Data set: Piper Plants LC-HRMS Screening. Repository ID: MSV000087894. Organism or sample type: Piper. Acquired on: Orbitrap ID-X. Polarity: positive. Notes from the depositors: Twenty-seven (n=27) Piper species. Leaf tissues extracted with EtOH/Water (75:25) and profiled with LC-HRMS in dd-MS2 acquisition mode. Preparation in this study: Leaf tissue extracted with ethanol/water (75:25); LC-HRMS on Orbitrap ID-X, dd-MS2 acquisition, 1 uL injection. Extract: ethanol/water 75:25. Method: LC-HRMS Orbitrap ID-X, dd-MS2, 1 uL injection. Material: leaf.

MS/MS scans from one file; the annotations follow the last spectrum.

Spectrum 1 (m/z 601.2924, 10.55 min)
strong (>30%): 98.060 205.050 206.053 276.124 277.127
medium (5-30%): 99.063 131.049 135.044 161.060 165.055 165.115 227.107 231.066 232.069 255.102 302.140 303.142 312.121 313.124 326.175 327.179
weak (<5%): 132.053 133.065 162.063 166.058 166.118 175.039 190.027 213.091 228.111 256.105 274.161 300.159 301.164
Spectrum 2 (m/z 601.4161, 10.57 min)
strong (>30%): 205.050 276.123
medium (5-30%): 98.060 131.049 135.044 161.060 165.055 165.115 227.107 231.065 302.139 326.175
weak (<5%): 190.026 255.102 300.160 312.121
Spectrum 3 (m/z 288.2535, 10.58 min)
strong (>30%): 88.075 [C4H10NO+] 106.086 [C4H12NO2+]
medium (5-30%): 57.070 [C4H9+] 70.065 [C4H8N+] 227.201 [C14H27O2+ loss of C2H7NO]
weak (<5%): 71.085 [C5H11+] 95.085 [C7H11+]
Spectrum 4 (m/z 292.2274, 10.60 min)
strong (>30%): 71.085 [C5H11+] 72.081 [C4H10N+] 79.054 [C6H7+] 98.060 [C5H8NO+] 107.049 [C7H7O+]
medium (5-30%): 67.054 [C5H7+] 70.065 [C4H8N+] 81.033 [C5H5O+] 81.070 [C6H9+] 83.049 [C5H7O+] 91.054 [C7H7+] 93.070 [C7H9+] 95.049 [C6H7O+] 95.085 [C7H11+] 99.080 [C6H11O+] 105.070 [C8H9+] 119.085 [C9H11+] 121.101 [C9H13+] 123.080 [C8H11O+] 133.065 [C9H9O+] 139.112 [C9H15O+] 178.123 [C11H16NO+] 194.154 [C12H20NO+ loss of C6H10O] 292.228 [precursor]
weak (<5%): 57.070 69.070 107.085 109.101 [C8H13+] 117.070 121.065 127.111 133.101 147.081 [C10H11O+] 165.055 175.148 207.055
Spectrum 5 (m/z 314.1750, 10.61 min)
strong (>30%): 86.096 [C5H12N+] 135.044 [C8H7O2+]
medium (5-30%): 69.070 [C5H9+] 84.081 [C5H10N+] 98.096 [C6H12N+] 112.076 [C6H10NO+] 131.049 [C9H7O+] 161.060 [C10H9O2+] 171.081 [C12H11O+] 187.076 [C12H11O2+] 199.076 [C13H11O2+] 229.086 [C14H13O3+ loss of C5H11N] 314.175 [precursor]
weak (<5%): 103.054 138.091 [C8H12NO+] 140.107 157.065 164.107 166.123 173.060 [C11H9O2+] 179.131 181.065 185.060 192.138 201.091 [C13H13O2+] 211.076
Spectrum 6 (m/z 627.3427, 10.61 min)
strong (>30%): 314.175 [C19H24NO3+]
medium (5-30%): 86.096 [C5H12N+] 112.076 [C6H10NO+] 135.044 [C8H7O2+] 161.060 [C10H9O2+] 229.086 [C14H13O3+]
weak (<5%): 84.081 98.096 187.076 [C12H11O2+] 199.075 [C13H11O2+] 201.091
Spectrum 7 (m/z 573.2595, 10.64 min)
strong (>30%): 205.050 [C11H9O4+] 227.071 [C14H11O3+] 276.123 [C15H18NO4+]
medium (5-30%): 98.060 [C5H8NO+] 152.071 [C8H10NO2+] 161.060 [C10H9O2+] 169.065 [C12H9O+] 199.075 [C13H11O2+] 298.107 [C17H16NO4+] 298.144 [C18H20NO3+]
weak (<5%): 131.048 135.044 163.100 190.025 197.060 510.286
Spectrum 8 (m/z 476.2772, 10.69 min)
strong (>30%): 81.070 [C6H9+] 93.070 [C7H9+] 95.085 [C7H11+] 109.101 [C8H13+] 335.258 [C21H35O3+]
medium (5-30%): 69.070 [C5H9+] 79.054 [C6H7+] 83.085 [C6H11+] 91.054 [C7H7+] 105.069 [C8H9+] 107.085 [C8H11+] 119.085 [C9H11+] 121.101 [C9H13+] 123.116 [C9H15+] 131.085 [C10H11+] 133.101 [C10H13+] 135.117 [C10H15+] 147.116 [C11H15+] 149.132 [C11H17+] 173.132 [C13H17+] 304.264 [C20H34NO+]
weak (<5%): 85.065 97.064 97.101 117.069 137.132 143.905 145.101 159.117 [C12H15+] 161.132 [C12H17+] 163.149 175.149 187.148 461.106

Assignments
1 (601.2924): Not annotated.
2 (601.4161): No annotation.
3 (288.2535): Neutral formula C16H33NO3 ([M+H]+); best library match Lauryl diethanolamide, SMILES CCCCCCCCCCCC(=O)N(CCO)CCO. Chain isomers are possible.
4 (292.2274): C18H30NO2+; most likely C18H29NO2 as [M+H]+. No structure assigned. (p = 0.93)
5 (314.1750): The ion is C19H24NO3+. Class: Benzodioxoles.
6 (627.3427): The ion is C38H47N2O6+. Class: Benzodioxoles. (p = 0.96)
7 (573.2595): The ion is C33H37N2O7+. Class: Benzodioxoles. (p = 0.95)
8 (476.2772): Fragments are those of a lysophosphatidylethanolamine. Mass fits LPE 18:3, C23H42NO7P, as [M+H]+.
